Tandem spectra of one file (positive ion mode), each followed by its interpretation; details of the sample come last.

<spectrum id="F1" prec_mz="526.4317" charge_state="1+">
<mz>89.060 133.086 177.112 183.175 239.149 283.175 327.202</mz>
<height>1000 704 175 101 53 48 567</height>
<annotation>"" "" "" "C12H23O+" "C10H23O6+" "C12H27O7+" "C14H31O8+ (loss of C13H29N)"</annotation>
</spectrum>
Likely formula C27H56O8 ([M+NH4]+, ion C27H60NO8+). Likely class: Organooxygen compounds. (p = 0.98). Elutes at 541 s.
Chance of each structure for C27H56O8 [M+NH4]+: 0.19 CCCCCCCCCCCCCOCCOCCOCCOCCOCCOCCOCCO | 0.10 CCCCCCCCCCCC(C)OCCOCCOCCOCCOCCOCCOCCO (in silico) | 0.71 not listed

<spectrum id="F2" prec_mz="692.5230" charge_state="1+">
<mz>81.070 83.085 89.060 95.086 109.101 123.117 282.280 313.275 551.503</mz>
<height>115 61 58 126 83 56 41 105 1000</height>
<annotation>"C6H9+" "C6H11+" "" "C7H11+" "C8H13+" "C9H15+" "C18H36NO+" "C19H37O3+" "C35H67O4+ (loss of C2H8NO4P)"</annotation>
</spectrum>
[M+H]+ of PE 32:0, C37H74NO8P (rule-based lipid annotation). Only the total of carbons and double bonds is known. Elutes at 541 s.

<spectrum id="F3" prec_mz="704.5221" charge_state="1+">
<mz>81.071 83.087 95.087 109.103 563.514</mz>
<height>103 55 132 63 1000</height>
<annotation>"" "" "" "" "C33H72O4P+ (loss of C5H3NO4)"</annotation>
</spectrum>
Ion formula C38H75NO8P+; adduct and structure open. Likely class: Glycerophospholipids. (p = 0.91). Elutes at 544 s.

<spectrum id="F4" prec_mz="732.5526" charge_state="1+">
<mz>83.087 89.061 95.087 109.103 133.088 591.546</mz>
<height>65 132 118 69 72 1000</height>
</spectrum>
No annotation. Elutes at 544 s.

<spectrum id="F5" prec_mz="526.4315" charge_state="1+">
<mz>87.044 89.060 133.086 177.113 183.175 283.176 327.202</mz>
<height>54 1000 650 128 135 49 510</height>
<annotation>"C4H7O2+" "" "" "" "C12H23O+" "C12H27O7+" "C14H31O8+ (loss of C13H29N)"</annotation>
</spectrum>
Likely formula C27H56O8 ([M+NH4]+, ion C27H60NO8+). Likely class: Organooxygen compounds. (p = 0.98). Elutes at 544 s.
Chance of each structure for C27H56O8 [M+NH4]+: 0.19 CCCCCCCCCCCCCOCCOCCOCCOCCOCCOCCOCCO | 0.10 CCCCCCCCCCCC(C)OCCOCCOCCOCCOCCOCCOCCO (in silico) | 0.71 not listed

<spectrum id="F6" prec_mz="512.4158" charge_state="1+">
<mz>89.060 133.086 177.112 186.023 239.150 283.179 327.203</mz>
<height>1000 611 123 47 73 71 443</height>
<annotation>"C4H9O2+" "" "" "" "C10H23O6+" "" ""</annotation>
</spectrum>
Likely formula C26H54O8 ([M+NH4]+, ion C26H58NO8+). Likely class: Organooxygen compounds. (p = 0.96). Elutes at 546 s.
Chance of each structure for C26H54O8 [M+NH4]+: 0.30 Dodecylheptaglycol, CCCCCCCCCCCCOCCOCCOCCOCCOCCOCCOCCO | 0.05 CCCCCCCCCCC(C)OCCOCCOCCOCCOCCOCCOCCO (in silico) | 0.65 not listed

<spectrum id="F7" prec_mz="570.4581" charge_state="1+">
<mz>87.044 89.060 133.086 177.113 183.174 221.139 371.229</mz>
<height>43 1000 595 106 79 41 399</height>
<annotation>"C4H7O2+" "C4H9O2+" "" "" "C12H23O+" "C10H21O5+" "C16H35O9+ (loss of C13H29N)"</annotation>
</spectrum>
Likely formula C29H60O9 ([M+NH4]+, ion C29H64NO9+). Likely class: Organooxygen compounds. (p = 0.95). Elutes at 546 s.
Chance of each structure for C29H60O9 [M+NH4]+: 0.26 CCCCCCCCCCCC(C)OCCOCCOCCOCCOCCOCCOCCOCCO | 0.14 CCCCCCCCCCCCCOCCOCCOCCOCCOCCOCCOCCOCCO | 0.04 CCCCCCCCCCC(CC)OCCOCCOCCOCCOCCOCCOCCOCCO (in silico) | 0.03 CCCCCCC(CCCCCC)OCCOCCOCCOCCOCCOCCOCCOCCO (in silico) | 0.53 not listed

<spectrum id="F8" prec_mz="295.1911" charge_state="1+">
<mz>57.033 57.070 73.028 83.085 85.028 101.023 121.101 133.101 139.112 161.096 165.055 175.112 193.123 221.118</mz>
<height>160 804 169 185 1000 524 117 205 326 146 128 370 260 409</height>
<annotation>"C3H5O+" "C4H9+" "C3H5O2+" "C6H11+" "C4H5O2+" "C4H5O3+ (loss of C13H22O)" "C9H13+ (loss of C8H14O4)" "" "C9H15O+ (loss of C8H12O3)" "C11H13O+ (loss of C6H14O3)" "C9H9O3+ (loss of C8H18O)" "C12H15O+ (loss of C5H12O3)" "C12H17O2+ (loss of C5H10O2)" "C13H17O3+ (loss of C4H10O)"</annotation>
</spectrum>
Likely formula C17H26O4 ([M+H]+, ion C17H27O4+). (p = 0.87). Elutes at 547 s.

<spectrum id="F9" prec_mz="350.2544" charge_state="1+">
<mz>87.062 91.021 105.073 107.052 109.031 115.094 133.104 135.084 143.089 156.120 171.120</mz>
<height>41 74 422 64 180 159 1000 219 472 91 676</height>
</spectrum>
Unassigned. Elutes at 551 s.

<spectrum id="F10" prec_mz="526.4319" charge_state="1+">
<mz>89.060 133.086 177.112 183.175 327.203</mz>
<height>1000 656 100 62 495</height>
<annotation>"" "" "" "C12H23O+" "C14H31O8+ (loss of C13H29N)"</annotation>
</spectrum>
Likely formula C27H56O8 ([M+NH4]+, ion C27H60NO8+). Likely class: Organooxygen compounds. (p = 0.98). Elutes at 551 s.
Chance of each structure for C27H56O8 [M+NH4]+: 0.19 CCCCCCCCCCCCCOCCOCCOCCOCCOCCOCCOCCO | 0.10 CCCCCCCCCCCC(C)OCCOCCOCCOCCOCCOCCOCCO (in silico) | 0.71 not listed

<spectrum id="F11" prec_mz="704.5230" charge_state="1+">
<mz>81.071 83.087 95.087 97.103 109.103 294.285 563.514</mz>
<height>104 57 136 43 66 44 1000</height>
<annotation>"" "" "" "" "" "" "C33H72O4P+ (loss of C5H3NO4)"</annotation>
</spectrum>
Ion formula C38H75NO8P+; adduct and structure open. Likely class: Glycerophospholipids. (p = 0.91). Elutes at 552 s.

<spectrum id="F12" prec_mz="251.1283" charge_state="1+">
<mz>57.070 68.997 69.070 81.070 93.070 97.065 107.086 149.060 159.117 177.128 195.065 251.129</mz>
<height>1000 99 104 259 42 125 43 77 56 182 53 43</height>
<annotation>"C4H9+ (loss of C10H10O4)" "C3HO2+ (loss of C11H18O2)" "C5H9+ (loss of C9H10O4)" "C6H9+ (loss of C8H10O4)" "C7H9+ (loss of C7H10O4)" "C6H9O+ (loss of C8H10O3)" "C8H11+ (loss of C6H8O4)" "C9H9O2+ (loss of C5H10O2)" "C12H15+ (loss of C2H4O4)" "C12H17O+ (loss of C2H2O3)" "C10H11O4+ (loss of C4H8)" "C14H19O4+ (precursor)"</annotation>
</spectrum>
Likely formula C14H18O4 ([M+H]+, ion C14H19O4+). (p = 0.99). Elutes at 553 s.
Chance of each structure for C14H18O4 [M+H]+: 0.10 3,6-ditert-butylfuro[3,2-b]furan-2,5-dione, CC(C)(C)C1=C2OC(=O)C(C(C)(C)C)=C2OC1=O | 0.07 1,4-ditert-butylfuro[3,4-c]furan-3,6-dione, CC(C)(C)C1=C2C(=O)OC(C(C)(C)C)=C2C(=O)O1 | 0.06 C=CC1(C)COC(=O)C12OC(C(C)CC)=CC2=O | 0.77 not listed

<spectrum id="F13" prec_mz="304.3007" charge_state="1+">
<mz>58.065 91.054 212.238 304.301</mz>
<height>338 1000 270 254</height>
<annotation>"C3H8N+" "C7H7+" "C14H30N+ (loss of C7H8)" "C21H38N+ (precursor)"</annotation>
</spectrum>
Benzododecinium, CCCCCCCCCCCC[N+](C)(C)Cc1ccccc1 or a close isomer (C21H38N, [M]+). Likely class: Benzene and substituted derivatives. (p = 0.97). Elutes at 555 s.
Chance of each structure for C21H38N [M]+: 0.97 Benzododecinium, CCCCCCCCCCCC[N+](C)(C)Cc1ccccc1 | 0.03 not listed

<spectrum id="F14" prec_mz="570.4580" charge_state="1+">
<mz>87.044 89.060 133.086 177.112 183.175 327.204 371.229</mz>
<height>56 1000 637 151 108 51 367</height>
<annotation>"C4H7O2+" "C4H9O2+" "" "" "C12H23O+" "" "C16H35O9+ (loss of C13H29N)"</annotation>
</spectrum>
Likely formula C29H60O9 ([M+NH4]+, ion C29H64NO9+). Likely class: Organooxygen compounds. (p = 0.95). Elutes at 555 s.
Chance of each structure for C29H60O9 [M+NH4]+: 0.26 CCCCCCCCCCCC(C)OCCOCCOCCOCCOCCOCCOCCOCCO | 0.14 CCCCCCCCCCCCCOCCOCCOCCOCCOCCOCCOCCOCCO | 0.04 CCCCCCCCCCC(CC)OCCOCCOCCOCCOCCOCCOCCOCCO (in silico) | 0.03 CCCCCCC(CCCCCC)OCCOCCOCCOCCOCCOCCOCCOCCO (in silico) | 0.53 not listed

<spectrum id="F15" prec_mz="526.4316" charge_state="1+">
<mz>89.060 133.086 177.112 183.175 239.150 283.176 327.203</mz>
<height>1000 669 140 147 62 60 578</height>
<annotation>"" "" "" "C12H23O+" "" "C12H27O7+" "C14H31O8+ (loss of C13H29N)"</annotation>
</spectrum>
Likely formula C27H56O8 ([M+NH4]+, ion C27H60NO8+). Likely class: Organooxygen compounds. (p = 0.99). Elutes at 555 s.
Chance of each structure for C27H56O8 [M+NH4]+: 0.19 CCCCCCCCCCCCCOCCOCCOCCOCCOCCOCCOCCO | 0.10 CCCCCCCCCCCC(C)OCCOCCOCCOCCOCCOCCOCCO (in silico) | 0.71 not listed

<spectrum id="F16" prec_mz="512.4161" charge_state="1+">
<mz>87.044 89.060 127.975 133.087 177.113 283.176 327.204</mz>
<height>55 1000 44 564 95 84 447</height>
<annotation>"C4H7O2+" "C4H9O2+" "" "" "" "C12H27O7+" ""</annotation>
</spectrum>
Likely formula C26H54O8 ([M+NH4]+, ion C26H58NO8+). Likely class: Organooxygen compounds. (p = 0.96). Elutes at 556 s.
Chance of each structure for C26H54O8 [M+NH4]+: 0.30 Dodecylheptaglycol, CCCCCCCCCCCCOCCOCCOCCOCCOCCOCCOCCO | 0.05 CCCCCCCCCCC(C)OCCOCCOCCOCCOCCOCCOCCO (in silico) | 0.65 not listed

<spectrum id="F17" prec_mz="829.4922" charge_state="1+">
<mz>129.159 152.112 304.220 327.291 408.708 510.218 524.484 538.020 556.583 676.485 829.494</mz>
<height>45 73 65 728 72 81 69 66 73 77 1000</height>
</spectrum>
Unknown. Elutes at 559 s.

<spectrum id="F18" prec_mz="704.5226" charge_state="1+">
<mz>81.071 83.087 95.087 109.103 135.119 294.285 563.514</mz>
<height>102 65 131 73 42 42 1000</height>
<annotation>"" "" "" "" "" "" "C33H72O4P+ (loss of C5H3NO4)"</annotation>
</spectrum>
Ion formula C38H75NO8P+; adduct and structure open. Likely class: Glycerophospholipids. (p = 0.91). Elutes at 560 s.

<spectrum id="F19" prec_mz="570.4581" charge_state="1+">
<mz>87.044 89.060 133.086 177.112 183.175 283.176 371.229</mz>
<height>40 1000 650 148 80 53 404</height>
<annotation>"C4H7O2+" "C4H9O2+" "" "" "C12H23O+" "C12H27O7+" "C16H35O9+ (loss of C13H29N)"</annotation>
</spectrum>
Likely formula C29H60O9 ([M+NH4]+, ion C29H64NO9+). Likely class: Organooxygen compounds. (p = 0.95). Elutes at 560 s.
Chance of each structure for C29H60O9 [M+NH4]+: 0.26 CCCCCCCCCCCC(C)OCCOCCOCCOCCOCCOCCOCCOCCO | 0.14 CCCCCCCCCCCCCOCCOCCOCCOCCOCCOCCOCCOCCO | 0.04 CCCCCCCCCCC(CC)OCCOCCOCCOCCOCCOCCOCCOCCO (in silico) | 0.03 CCCCCCC(CCCCCC)OCCOCCOCCOCCOCCOCCOCCOCCO (in silico) | 0.53 not listed

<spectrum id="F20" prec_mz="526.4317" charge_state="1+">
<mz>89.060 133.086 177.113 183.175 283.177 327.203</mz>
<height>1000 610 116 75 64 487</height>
<annotation>"" "" "" "C12H23O+" "C12H27O7+" "C14H31O8+ (loss of C13H29N)"</annotation>
</spectrum>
Likely formula C27H56O8 ([M+NH4]+, ion C27H60NO8+). Likely class: Organooxygen compounds. (p = 0.99). Elutes at 561 s.
Chance of each structure for C27H56O8 [M+NH4]+: 0.19 CCCCCCCCCCCCCOCCOCCOCCOCCOCCOCCOCCO | 0.10 CCCCCCCCCCCC(C)OCCOCCOCCOCCOCCOCCOCCO (in silico) | 0.71 not listed

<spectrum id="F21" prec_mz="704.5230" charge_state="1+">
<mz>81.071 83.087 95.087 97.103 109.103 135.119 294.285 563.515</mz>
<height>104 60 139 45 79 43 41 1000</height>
<annotation>"" "" "" "" "" "" "" "C33H72O4P+ (loss of C5H3NO4)"</annotation>
</spectrum>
Ion formula C38H75NO8P+; adduct and structure open. Likely class: Glycerophospholipids. (p = 0.91). Elutes at 563 s.

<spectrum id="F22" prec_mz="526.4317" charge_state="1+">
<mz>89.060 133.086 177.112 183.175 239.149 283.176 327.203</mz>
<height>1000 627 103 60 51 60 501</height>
<annotation>"" "" "" "C12H23O+" "C10H23O6+" "C12H27O7+" "C14H31O8+ (loss of C13H29N)"</annotation>
</spectrum>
Likely formula C27H56O8 ([M+NH4]+, ion C27H60NO8+). Likely class: Organooxygen compounds. (p = 0.99). Elutes at 564 s.
Chance of each structure for C27H56O8 [M+NH4]+: 0.19 CCCCCCCCCCCCCOCCOCCOCCOCCOCCOCCOCCO | 0.10 CCCCCCCCCCCC(C)OCCOCCOCCOCCOCCOCCOCCO (in silico) | 0.71 not listed

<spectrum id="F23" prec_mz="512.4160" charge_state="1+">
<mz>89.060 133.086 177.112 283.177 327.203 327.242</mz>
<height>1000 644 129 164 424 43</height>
<annotation>"C4H9O2+" "" "" "C12H27O7+" "C14H31O8+ (loss of C12H27N)" ""</annotation>
</spectrum>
Likely formula C26H54O8 ([M+NH4]+, ion C26H58NO8+). Likely class: Organooxygen compounds. (p = 0.96). Elutes at 566 s.
Chance of each structure for C26H54O8 [M+NH4]+: 0.30 Dodecylheptaglycol, CCCCCCCCCCCCOCCOCCOCCOCCOCCOCCOCCO | 0.05 CCCCCCCCCCC(C)OCCOCCOCCOCCOCCOCCOCCO (in silico) | 0.65 not listed

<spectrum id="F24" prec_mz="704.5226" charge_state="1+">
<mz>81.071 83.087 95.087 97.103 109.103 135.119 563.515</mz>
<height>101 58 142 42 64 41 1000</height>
<annotation>"" "" "" "" "" "" "C33H72O4P+ (loss of C5H3NO4)"</annotation>
</spectrum>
Ion formula C38H75NO8P+; adduct and structure open. Likely class: Glycerophospholipids. (p = 0.91). Elutes at 567 s.

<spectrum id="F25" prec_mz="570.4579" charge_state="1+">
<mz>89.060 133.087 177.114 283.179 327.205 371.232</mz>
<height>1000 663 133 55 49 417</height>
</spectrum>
Unassigned. Elutes at 567 s.

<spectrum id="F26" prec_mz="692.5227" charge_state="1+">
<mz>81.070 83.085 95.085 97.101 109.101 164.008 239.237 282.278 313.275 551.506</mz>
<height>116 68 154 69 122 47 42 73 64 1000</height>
<annotation>"C6H9+" "C6H11+" "C7H11+" "C7H13+" "C8H13+" "" "C16H31O+" "C18H36NO+" "C19H37O3+" "C35H67O4+ (loss of C2H8NO4P)"</annotation>
</spectrum>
Lipid: PE 32:0 (C37H74NO8P, [M+H]+). Elutes at 570 s.

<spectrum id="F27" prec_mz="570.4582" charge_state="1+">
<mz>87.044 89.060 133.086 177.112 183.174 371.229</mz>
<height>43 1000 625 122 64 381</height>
<annotation>"C4H7O2+" "C4H9O2+" "" "" "C12H23O+" "C16H35O9+ (loss of C13H29N)"</annotation>
</spectrum>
Likely formula C29H60O9 ([M+NH4]+, ion C29H64NO9+). Likely class: Organooxygen compounds. (p = 0.96). Elutes at 571 s.
Chance of each structure for C29H60O9 [M+NH4]+: 0.26 CCCCCCCCCCCC(C)OCCOCCOCCOCCOCCOCCOCCOCCO | 0.14 CCCCCCCCCCCCCOCCOCCOCCOCCOCCOCCOCCOCCO | 0.04 CCCCCCCCCCC(CC)OCCOCCOCCOCCOCCOCCOCCOCCO (in silico) | 0.03 CCCCCCC(CCCCCC)OCCOCCOCCOCCOCCOCCOCCOCCO (in silico) | 0.53 not listed

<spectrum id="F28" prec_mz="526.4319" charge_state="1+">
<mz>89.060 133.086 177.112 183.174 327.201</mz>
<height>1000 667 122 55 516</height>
<annotation>"" "" "" "C12H23O+" "C14H31O8+ (loss of C13H29N)"</annotation>
</spectrum>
Likely formula C27H56O8 ([M+NH4]+, ion C27H60NO8+). Likely class: Organooxygen compounds. (p = 0.99). Elutes at 571 s.
Chance of each structure for C27H56O8 [M+NH4]+: 0.19 CCCCCCCCCCCCCOCCOCCOCCOCCOCCOCCOCCO | 0.10 CCCCCCCCCCCC(C)OCCOCCOCCOCCOCCOCCOCCO (in silico) | 0.71 not listed

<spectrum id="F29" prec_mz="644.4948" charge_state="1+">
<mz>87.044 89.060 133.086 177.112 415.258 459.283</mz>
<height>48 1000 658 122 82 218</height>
<annotation>"C4H7O2+" "C4H9O2+" "" "" "" ""</annotation>
</spectrum>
Likely formula C32H66O11 ([M+NH4]+, ion C32H70NO11+). Likely class: Organooxygen compounds. (p = 0.90). Elutes at 572 s.
Chance of each structure for C32H66O11 [M+NH4]+: 0.37 CCCCCCCCCCCCOCCOCCOCCOCCOCCOCCOCCOCCOCCOCCO | 0.06 CC(C)CC(C)CC(CC(C)C)OCCOCCOCCOCCOCCOCCOCCOCCOCCOCCO | 0.04 CCCCCCCCCCC(C)OCCOCCOCCOCCOCCOCCOCCOCCOCCOCCO (in silico) | 0.53 not listed

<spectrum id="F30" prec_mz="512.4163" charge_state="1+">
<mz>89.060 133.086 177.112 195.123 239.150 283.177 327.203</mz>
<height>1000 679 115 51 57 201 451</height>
<annotation>"C4H9O2+" "" "" "C8H19O5+" "" "" "C14H31O8+ (loss of C12H27N)"</annotation>
</spectrum>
Likely formula C26H54O8 ([M+NH4]+, ion C26H58NO8+). Likely class: Organooxygen compounds. (p = 0.96). Elutes at 574 s.
Chance of each structure for C26H54O8 [M+NH4]+: 0.30 Dodecylheptaglycol, CCCCCCCCCCCCOCCOCCOCCOCCOCCOCCOCCO | 0.05 CCCCCCCCCCC(C)OCCOCCOCCOCCOCCOCCOCCO (in silico) | 0.65 not listed

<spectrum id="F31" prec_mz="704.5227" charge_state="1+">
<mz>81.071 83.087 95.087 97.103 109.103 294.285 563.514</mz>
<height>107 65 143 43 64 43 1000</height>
<annotation>"" "" "" "" "" "" "C33H72O4P+ (loss of C5H3NO4)"</annotation>
</spectrum>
Ion formula C38H75NO8P+; adduct and structure open. Likely class: Glycerophospholipids. (p = 0.91). Elutes at 574 s.

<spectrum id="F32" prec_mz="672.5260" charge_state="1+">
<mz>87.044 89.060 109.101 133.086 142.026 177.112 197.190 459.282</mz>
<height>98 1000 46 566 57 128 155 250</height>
<annotation>"C4H7O2+" "C4H9O2+" "C8H13+" "" "" "" "C13H25O+" "C20H43O11+"</annotation>
</spectrum>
Likely formula C34H70O11 ([M+NH4]+, ion C34H74NO11+). Likely class: Organooxygen compounds. (p = 0.91). Elutes at 574 s.
Chance of each structure for C34H70O11 [M+NH4]+: 0.28 CCCCCCCCCCCCCCOCCOCCOCCOCCOCCOCCOCCOCCOCCOCCO | 0.05 CCCCCCCCCCCCC(C)OCCOCCOCCOCCOCCOCCOCCOCCOCCOCCO (in silico) | 0.67 not listed

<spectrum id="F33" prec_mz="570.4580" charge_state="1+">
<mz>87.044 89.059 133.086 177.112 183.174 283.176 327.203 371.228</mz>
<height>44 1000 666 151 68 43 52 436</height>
<annotation>"C4H7O2+" "C4H9O2+" "" "" "C12H23O+" "C12H27O7+" "C14H31O8+" "C16H35O9+ (loss of C13H29N)"</annotation>
</spectrum>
Likely formula C29H60O9 ([M+NH4]+, ion C29H64NO9+). Likely class: Organooxygen compounds. (p = 0.96). Elutes at 575 s.
Chance of each structure for C29H60O9 [M+NH4]+: 0.26 CCCCCCCCCCCC(C)OCCOCCOCCOCCOCCOCCOCCOCCO | 0.14 CCCCCCCCCCCCCOCCOCCOCCOCCOCCOCCOCCOCCO | 0.04 CCCCCCCCCCC(CC)OCCOCCOCCOCCOCCOCCOCCOCCO (in silico) | 0.03 CCCCCCC(CCCCCC)OCCOCCOCCOCCOCCOCCOCCOCCO (in silico) | 0.53 not listed

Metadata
MS platform: Orbitrap ID-X
This injection: run type: blank; method: Orbitrap ID-X LC-MS/MS
Project: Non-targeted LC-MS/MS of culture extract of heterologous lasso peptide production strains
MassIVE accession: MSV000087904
